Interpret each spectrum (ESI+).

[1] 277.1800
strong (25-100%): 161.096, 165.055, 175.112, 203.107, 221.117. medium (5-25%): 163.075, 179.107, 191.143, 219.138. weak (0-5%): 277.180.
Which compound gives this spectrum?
Composition C17H25O3+; not identified further. Estimated probability 1.00. Eluted at 623 s.
Peaks:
  161.096: C11H13O+
  163.075: C10H11O2+
  165.055: C9H9O3+
  175.112: C12H15O+
  179.107: C11H15O2+ (C6H10O lost)
  191.143: C13H19O+ (C4H6O2 lost)
  203.107: C13H15O2+ (C4H10O lost)
  219.138: C14H19O2+ (C3H6O lost)
  221.117: C13H17O3+ (C4H8 lost)
  277.180: C17H25O3+ precursor
Possible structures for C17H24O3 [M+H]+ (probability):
  CC(C)(C)C1=CC(=CC(=O)CO)C=C(C(C)(C)C)C1=O (0.10)
  other (0.90)

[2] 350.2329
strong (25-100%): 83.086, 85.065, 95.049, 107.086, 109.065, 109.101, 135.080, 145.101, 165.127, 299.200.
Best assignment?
Composition C20H32NO4+; not identified further. Estimated probability 1.00. Eluted at 625 s.
Peaks:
  83.086: C6H11+
  85.065: C5H9O+
  95.049: C6H7O+
  107.086: C8H11+
  109.065: C7H9O+
  109.101: C8H13+
  165.127: C11H17O+

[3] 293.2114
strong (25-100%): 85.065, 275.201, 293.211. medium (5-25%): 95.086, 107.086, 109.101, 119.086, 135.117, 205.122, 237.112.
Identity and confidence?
Composition C18H29O3+; not identified further. Estimated probability 1.00. Eluted at 628 s.
Peaks:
  85.065: C5H9O+
  95.086: C7H11+
  107.086: C8H11+
  109.101: C8H13+
  119.086: C9H11+
  135.117: C10H15+
  205.122: C13H17O2+ (C5H12O lost)
  275.201: C18H27O2+ (H2O lost)
  293.211: C18H29O3+ precursor

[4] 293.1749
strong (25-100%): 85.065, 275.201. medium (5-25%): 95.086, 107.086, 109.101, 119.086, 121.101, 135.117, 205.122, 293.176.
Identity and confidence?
Composition C17H25O4+; not identified further. Estimated probability 1.00. Eluted at 629 s.
Peaks:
  85.065: C5H9O+
  95.086: C7H11+
  107.086: C8H11+
  109.101: C8H13+
  119.086: C9H11+
  135.117: C10H15+
  205.122: C13H17O2+ (C4H8O2 lost)
  293.176: C17H25O4+ precursor

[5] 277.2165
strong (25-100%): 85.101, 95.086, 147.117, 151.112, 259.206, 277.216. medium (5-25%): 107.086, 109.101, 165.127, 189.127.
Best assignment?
Composition C18H29O2+; not identified further. Estimated probability 1.00. Eluted at 629 s.
Peaks:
  85.101: C6H13+
  95.086: C7H11+
  107.086: C8H11+
  109.101: C8H13+
  147.117: C11H15+
  151.112: C10H15O+
  165.127: C11H17O+
  189.127: C13H17O+ (C5H12O lost)
  259.206: C18H27O+ (H2O lost)
  277.216: C18H29O2+ precursor

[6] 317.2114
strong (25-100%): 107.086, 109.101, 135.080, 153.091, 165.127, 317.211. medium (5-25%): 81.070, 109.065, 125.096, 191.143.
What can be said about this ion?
Composition C20H29O3+; not identified further. Estimated probability 1.00. Eluted at 629 s.
Peaks:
  81.070: C6H9+
  107.086: C8H11+
  109.065: C7H9O+
  109.101: C8H13+
  125.096: C8H13O+
  153.091: C9H13O2+
  165.127: C11H17O+
  191.143: C13H19O+
  317.211: C20H29O3+ precursor

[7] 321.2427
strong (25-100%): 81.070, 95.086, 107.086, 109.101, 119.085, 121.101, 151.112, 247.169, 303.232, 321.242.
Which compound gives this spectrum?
Likely formula C20H32O3 ([M+H]+, ion C20H33O3+). Class: Prenol lipids. Estimated probability 0.90. Eluted at 630 s.
Peaks:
  81.070: C6H9+
  95.086: C7H11+
  107.086: C8H11+
  109.101: C8H13+
  119.085: C9H11+
  151.112: C10H15O+
  247.169: C16H23O2+ (C4H10O lost)
  303.232: C20H31O2+ (H2O lost)
  321.242: C20H33O3+ precursor

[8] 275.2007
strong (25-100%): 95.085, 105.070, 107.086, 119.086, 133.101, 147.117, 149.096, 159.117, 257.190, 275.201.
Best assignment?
Composition C18H27O2+; not identified further. Class: Fatty Acyls. Estimated probability 1.00. Eluted at 632 s.
Peaks:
  95.085: C7H11+
  105.070: C8H9+
  107.086: C8H11+
  119.086: C9H11+
  147.117: C11H15+
  149.096: C10H13O+
  159.117: C12H15+
  257.190: C18H25O+ (H2O lost)
  275.201: C18H27O2+ precursor

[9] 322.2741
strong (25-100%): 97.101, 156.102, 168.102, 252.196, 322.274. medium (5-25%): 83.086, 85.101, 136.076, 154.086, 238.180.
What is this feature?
Composition C20H36NO2+; not identified further. Estimated probability 0.98. Eluted at 632 s.
Peaks:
  83.086: C6H11+
  85.101: C6H13+
  97.101: C7H13+
  136.076: C8H10NO+
  154.086: C8H12NO2+
  156.102: C8H14NO2+
  168.102: C9H14NO2+
  238.180: C14H24NO2+ (C6H12 lost)
  252.196: C15H26NO2+ (C5H10 lost)
  322.274: C20H36NO2+ precursor

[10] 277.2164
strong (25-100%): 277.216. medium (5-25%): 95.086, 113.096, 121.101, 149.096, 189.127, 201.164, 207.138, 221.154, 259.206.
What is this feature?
Composition C18H29O2+; not identified further. Estimated probability 1.00. Eluted at 635 s.
Peaks:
  95.086: C7H11+
  113.096: C7H13O+
  149.096: C10H13O+
  189.127: C13H17O+ (C5H12O lost)
  201.164: C15H21+ (C3H8O2 lost)
  207.138: C13H19O2+ (C5H10 lost)
  221.154: C14H21O2+ (C4H8 lost)
  259.206: C18H27O+ (H2O lost)
  277.216: C18H29O2+ precursor

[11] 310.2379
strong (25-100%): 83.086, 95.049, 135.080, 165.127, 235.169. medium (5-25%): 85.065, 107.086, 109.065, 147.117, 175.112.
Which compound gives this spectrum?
Composition C18H32NO3+; not identified further. Estimated probability 0.97. Eluted at 635 s.
Peaks:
  83.086: C6H11+
  85.065: C5H9O+
  95.049: C6H7O+
  107.086: C8H11+
  109.065: C7H9O+
  147.117: C11H15+
  165.127: C11H17O+
  235.169: C15H23O2+ (C3H9NO lost)

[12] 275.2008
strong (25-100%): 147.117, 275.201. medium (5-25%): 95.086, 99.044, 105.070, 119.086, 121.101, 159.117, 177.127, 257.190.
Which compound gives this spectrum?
Composition C18H27O2+; not identified further. Class: Fatty Acyls. Estimated probability 1.00. Eluted at 637 s.
Peaks:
  95.086: C7H11+
  99.044: C5H7O2+
  105.070: C8H9+
  119.086: C9H11+
  147.117: C11H15+
  159.117: C12H15+
  177.127: C12H17O+ (C6H10O lost)
  257.190: C18H25O+ (H2O lost)
  275.201: C18H27O2+ precursor

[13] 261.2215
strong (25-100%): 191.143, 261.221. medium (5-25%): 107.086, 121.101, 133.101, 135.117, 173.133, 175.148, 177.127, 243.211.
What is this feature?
Composition C18H29O+; not identified further. Estimated probability 1.00. Eluted at 638 s.
Peaks:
  107.086: C8H11+
  135.117: C10H15+
  173.133: C13H17+ (C5H12O lost)
  175.148: C13H19+ (C5H10O lost)
  177.127: C12H17O+ (C6H12 lost)
  191.143: C13H19O+ (C5H10 lost)
  243.211: C18H27+ (H2O lost)
  261.221: C18H29O+ precursor

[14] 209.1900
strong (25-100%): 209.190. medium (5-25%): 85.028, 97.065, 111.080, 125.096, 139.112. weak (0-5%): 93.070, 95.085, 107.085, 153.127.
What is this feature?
Composition C14H25O+; not identified further. Estimated probability 1.00. Eluted at 638 s.
Peaks:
  93.070: C7H9+
  95.085: C7H11+
  97.065: C6H9O+
  107.085: C8H11+
  111.080: C7H11O+ (C7H14 lost)
  125.096: C8H13O+ (C6H12 lost)
  139.112: C9H15O+ (C5H10 lost)
  153.127: C10H17O+ (C4H8 lost)
  209.190: C14H25O+ precursor

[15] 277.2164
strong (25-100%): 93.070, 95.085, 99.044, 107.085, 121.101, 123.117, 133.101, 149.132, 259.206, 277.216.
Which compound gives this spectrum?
Composition C18H29O2+; not identified further. Class: Prenol lipids. Estimated probability 1.00. Eluted at 642 s.
Peaks:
  93.070: C7H9+
  95.085: C7H11+
  99.044: C5H7O2+
  107.085: C8H11+
  123.117: C9H15+
  149.132: C11H17+
  259.206: C18H27O+ (H2O lost)
  277.216: C18H29O2+ precursor

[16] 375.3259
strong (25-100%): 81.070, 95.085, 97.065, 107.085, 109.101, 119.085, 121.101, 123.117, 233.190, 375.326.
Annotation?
Composition C25H43O2+; not identified further. Estimated probability 1.00. Eluted at 649 s.
Peaks:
  81.070: C6H9+
  95.085: C7H11+
  97.065: C6H9O+
  107.085: C8H11+
  109.101: C8H13+
  119.085: C9H11+
  123.117: C9H15+
  233.190: C16H25O+
  375.326: C25H43O2+ precursor

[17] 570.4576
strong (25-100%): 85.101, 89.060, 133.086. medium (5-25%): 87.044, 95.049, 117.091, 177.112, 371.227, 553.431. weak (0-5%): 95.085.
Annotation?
Likely formula C29H60O9 ([M+NH4]+, ion C29H64NO9+). Class: Organooxygen compounds. Estimated probability 0.96. Eluted at 650 s.
Peaks:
  85.101: C6H13+
  87.044: C4H7O2+
  89.060: C4H9O2+
  95.049: C6H7O+
  95.085: C7H11+
  117.091: C6H13O2+
  177.112: C8H17O4+
  371.227: C16H35O9+
  553.431: C29H61O9+ (NH3 lost)
Possible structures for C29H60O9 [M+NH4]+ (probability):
  CCCCCCCCCCCCCOCCOCCOCCOCCOCCOCCOCCOCCO (0.30)
  CC(C)CCCCCCCCCCOCCOCCOCCOCCOCCOCCOCCOCCO (0.07)
  other (0.63)

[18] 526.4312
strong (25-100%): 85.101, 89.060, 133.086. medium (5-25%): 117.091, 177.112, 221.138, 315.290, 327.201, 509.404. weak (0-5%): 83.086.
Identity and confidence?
Likely formula C27H56O8 ([M+NH4]+, ion C27H60NO8+). Class: Organooxygen compounds. Estimated probability 0.94. Eluted at 651 s.
Peaks:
  83.086: C6H11+
  85.101: C6H13+
  117.091: C6H13O2+
  327.201: C14H31O8+
  509.404: C27H57O8+ (NH3 lost)
Possible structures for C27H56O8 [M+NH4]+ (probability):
  CCCCCCCCCCCCCOCCOCCOCCOCCOCCOCCOCCO (0.19)
  CCCCCCCCCCCC(C)OCCOCCOCCOCCOCCOCCOCCO (in silico) (0.10)
  other (0.71)

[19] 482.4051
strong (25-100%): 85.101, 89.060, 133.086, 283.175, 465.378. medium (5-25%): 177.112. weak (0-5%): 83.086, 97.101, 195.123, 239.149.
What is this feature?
Likely formula C25H52O7 ([M+NH4]+, ion C25H56NO7+). Class: Organooxygen compounds. Estimated probability 0.98. Eluted at 653 s.
Peaks:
  85.101: C6H13+
  239.149: C10H23O6+
  283.175: C12H27O7+
  465.378: C25H53O7+ (NH3 lost)
Possible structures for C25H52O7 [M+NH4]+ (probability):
  CCCCCCCCCCCCCOCCOCCOCCOCCOCCOCCO (0.30)
  CC(C)CCCCCCCCCCOCCOCCOCCOCCOCCOCCO (0.09)
  other (0.61)

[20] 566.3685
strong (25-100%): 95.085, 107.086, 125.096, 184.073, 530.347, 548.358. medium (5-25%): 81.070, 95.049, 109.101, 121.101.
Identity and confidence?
Level 4: C31H52NO8+. Eluted at 661 s.
Peaks:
  81.070: C6H9+
  95.049: C6H7O+
  95.085: C7H11+
  107.086: C8H11+
  109.101: C8H13+
  125.096: C8H13O+
  184.073: C9H12O4+•
  530.347: C31H48NO6+ (2 H2O lost)
  548.358: C31H50NO7+ (H2O lost)

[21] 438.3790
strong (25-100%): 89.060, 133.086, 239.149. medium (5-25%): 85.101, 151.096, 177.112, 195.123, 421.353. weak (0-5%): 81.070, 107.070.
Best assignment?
Likely formula C23H48O6 ([M+NH4]+, ion C23H52NO6+). Class: Organooxygen compounds. Estimated probability 0.97. Eluted at 664 s.
Peaks:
  85.101: C6H13+
  151.096: C6H15O4+
  195.123: C8H19O5+
  239.149: C10H23O6+
  421.353: C23H49O6+ (NH3 lost)
Possible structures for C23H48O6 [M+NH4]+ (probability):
  2-[2-[2-[2-(2-tridecoxyethoxy)ethoxy]ethoxy]ethoxy]ethanol, CCCCCCCCCCCCCOCCOCCOCCOCCOCCO (0.30)
  other (0.70)

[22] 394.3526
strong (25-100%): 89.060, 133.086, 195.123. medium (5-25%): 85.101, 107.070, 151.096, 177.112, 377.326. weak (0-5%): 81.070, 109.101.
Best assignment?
Likely formula C21H44O5 ([M+NH4]+, ion C21H48NO5+). Class: Organooxygen compounds. Estimated probability 0.96. Eluted at 666 s.
Peaks:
  85.101: C6H13+
  107.070: C4H11O3+
  109.101: C8H13+
  151.096: C6H15O4+
  195.123: C8H19O5+
  377.326: C21H45O5+ (NH3 lost)
Possible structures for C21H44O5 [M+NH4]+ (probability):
  2-[2-[2-(2-tridecoxyethoxy)ethoxy]ethoxy]ethanol, CCCCCCCCCCCCCOCCOCCOCCOCCO (0.13)
  2-[2-[2-(2-tridecan-7-yloxyethoxy)ethoxy]ethoxy]ethanol, CCCCCCC(CCCCCC)OCCOCCOCCOCCO (0.06)
  CCCCCCCCCCCC(C)OCCOCCOCCOCCO (in silico) (0.04)
  other (0.77)

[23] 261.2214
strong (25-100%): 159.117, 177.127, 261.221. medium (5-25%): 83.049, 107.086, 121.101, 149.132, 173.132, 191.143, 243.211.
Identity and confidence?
Composition C18H29O+; not identified further. Estimated probability 1.00. Eluted at 667 s.
Peaks:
  83.049: C5H7O+
  107.086: C8H11+
  149.132: C11H17+
  159.117: C12H15+
  173.132: C13H17+ (C5H12O lost)
  177.127: C12H17O+ (C6H12 lost)
  191.143: C13H19O+ (C5H10 lost)
  243.211: C18H27+ (H2O lost)
  261.221: C18H29O+ precursor

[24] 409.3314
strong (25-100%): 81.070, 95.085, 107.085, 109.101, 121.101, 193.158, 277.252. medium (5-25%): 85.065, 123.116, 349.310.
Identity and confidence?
Composition C25H45O4+; not identified further. Estimated probability 0.99. Eluted at 667 s.
Peaks:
  81.070: C6H9+
  85.065: C5H9O+
  95.085: C7H11+
  107.085: C8H11+
  109.101: C8H13+
  123.116: C9H15+
  193.158: C13H21O+
  277.252: C19H33O+
  349.310: C23H41O2+ (C2H4O2 lost)

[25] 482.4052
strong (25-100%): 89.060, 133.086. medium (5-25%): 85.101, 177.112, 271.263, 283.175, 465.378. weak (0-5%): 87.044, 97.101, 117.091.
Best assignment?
Likely formula C25H52O7 ([M+NH4]+, ion C25H56NO7+). Class: Organooxygen compounds. Estimated probability 0.99. Eluted at 667 s.
Peaks:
  85.101: C6H13+
  283.175: C12H27O7+
  465.378: C25H53O7+ (NH3 lost)
Possible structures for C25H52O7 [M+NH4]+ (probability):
  CCCCCCCCCCCCCOCCOCCOCCOCCOCCOCCO (0.30)
  CC(C)CCCCCCCCCCOCCOCCOCCOCCOCCOCCO (0.09)
  other (0.61)

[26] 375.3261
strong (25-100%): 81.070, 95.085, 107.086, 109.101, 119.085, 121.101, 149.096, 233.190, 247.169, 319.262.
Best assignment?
Composition C25H43O2+; not identified further. Estimated probability 0.94. Eluted at 675 s.
Peaks:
  81.070: C6H9+
  95.085: C7H11+
  107.086: C8H11+
  109.101: C8H13+
  119.085: C9H11+
  149.096: C10H13O+
  233.190: C16H25O+
  247.169: C16H23O2+
  319.262: C21H35O2+ (C4H8 lost)

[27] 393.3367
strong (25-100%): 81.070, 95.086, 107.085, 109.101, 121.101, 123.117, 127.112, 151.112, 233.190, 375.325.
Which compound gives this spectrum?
Composition C25H45O3+; not identified further. Estimated probability 0.99. Eluted at 676 s.
Peaks:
  81.070: C6H9+
  95.086: C7H11+
  107.085: C8H11+
  109.101: C8H13+
  123.117: C9H15+
  127.112: C8H15O+
  151.112: C10H15O+
  233.190: C16H25O+
  375.325: C25H43O2+ (H2O lost)

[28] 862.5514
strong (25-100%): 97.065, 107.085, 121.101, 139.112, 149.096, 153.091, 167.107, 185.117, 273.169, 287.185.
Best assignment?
Composition C44H80NO15+; not identified further. Estimated probability 0.93. Eluted at 676 s.
Peaks:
  97.065: C6H9O+
  107.085: C8H11+
  139.112: C9H15O+
  149.096: C10H13O+
  153.091: C9H13O2+
  167.107: C10H15O2+
  185.117: C10H17O3+
  273.169: C14H25O5+
  287.185: C15H27O5+

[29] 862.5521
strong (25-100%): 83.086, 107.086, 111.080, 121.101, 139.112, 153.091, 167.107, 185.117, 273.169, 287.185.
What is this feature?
Composition C44H80NO15+; not identified further. Estimated probability 0.93. Eluted at 682 s.
Peaks:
  83.086: C6H11+
  107.086: C8H11+
  111.080: C7H11O+
  139.112: C9H15O+
  153.091: C9H13O2+
  167.107: C10H15O2+
  185.117: C10H17O3+
  273.169: C14H25O5+
  287.185: C15H27O5+

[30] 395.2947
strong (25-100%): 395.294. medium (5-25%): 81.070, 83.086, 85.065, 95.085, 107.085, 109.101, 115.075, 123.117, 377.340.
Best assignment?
Composition C27H39O2+; not identified further. Estimated probability 0.99. Eluted at 685 s.
Peaks:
  81.070: C6H9+
  83.086: C6H11+
  85.065: C5H9O+
  95.085: C7H11+
  107.085: C8H11+
  109.101: C8H13+
  115.075: C6H11O2+
  123.117: C9H15+
  395.294: C27H39O2+ precursor
Possible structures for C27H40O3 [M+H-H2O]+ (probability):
  CC(C)CCCC(C)C1CCC2(O)C3=CC(=O)C4=CC(=O)CCC4(C)C3CCC12C (0.18)
  CC(C)CCCC(C)C1CC(=O)C2=C3C(=O)CC4CC(=O)CCC4(C)C3CCC21C (0.04)
  other (0.78)

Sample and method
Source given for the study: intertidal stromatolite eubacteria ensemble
Mass spectrometer: Q Exactive
Method: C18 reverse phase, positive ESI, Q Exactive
Setting: stromatolite barrage pool
Site: S7
Material: pool water (dissolved organic matter)
Extract: methanol (100%)
Dataset: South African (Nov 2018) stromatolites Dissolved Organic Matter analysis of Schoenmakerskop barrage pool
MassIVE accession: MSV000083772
